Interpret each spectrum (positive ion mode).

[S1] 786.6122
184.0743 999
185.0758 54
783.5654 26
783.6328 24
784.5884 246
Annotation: Ion formula C44H85NO8P+; adduct and structure open. (p = 1.00). Retention time: 7.2 min.
Assigned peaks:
- 184.0743 = C5H15NO4P+

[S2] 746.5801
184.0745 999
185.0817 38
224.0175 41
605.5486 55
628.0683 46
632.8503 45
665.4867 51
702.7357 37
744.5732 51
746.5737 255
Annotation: C41H81NO8P+; most likely C41H80NO8P as [M+H]+. No structure assigned. Class: Glycerophospholipids. (p = 1.00). Retention time: 7.4 min.
Assigned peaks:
- 665.4867 = C39H70O6P+ (C2H11NO2 lost)
- 746.5737 = precursor

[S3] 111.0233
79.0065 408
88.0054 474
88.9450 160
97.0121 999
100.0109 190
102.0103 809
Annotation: Unknown. Retention time: 7.5 min.

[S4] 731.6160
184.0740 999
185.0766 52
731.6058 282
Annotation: Ion formula C41H84N2O6P+; adduct and structure open. Class: Sphingolipids. (p = 1.00). Retention time: 7.5 min.
Assigned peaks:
- 184.0740 = C5H15NO4P+
- 731.6058 = precursor

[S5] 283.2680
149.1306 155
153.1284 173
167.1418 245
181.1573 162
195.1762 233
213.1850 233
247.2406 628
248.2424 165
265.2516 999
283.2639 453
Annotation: Ion formula C18H35O2+; adduct and structure open. (p = 1.00). Retention time: 7.5 min.
Assigned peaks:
- 153.1284 = C10H17O+
- 195.1762 = C13H23O+ (C5H12O lost)
- 213.1850 = C13H25O2+ (C5H10 lost)
- 247.2406 = C18H31+ (2 H2O lost)
- 265.2516 = C18H33O+ (H2O lost)
- 283.2639 = precursor

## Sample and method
Organism: Homo sapiens
MS platform: maXis
Preparation in this study: Extraction followed a lab SOP for saliva extraction; LC-MS/MS on a maXis instrument.
Study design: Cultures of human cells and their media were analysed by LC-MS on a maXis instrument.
Method: maXis
Material: cell culture
Dataset: Human cell cultures
Keywords: cell cultures, media
MassIVE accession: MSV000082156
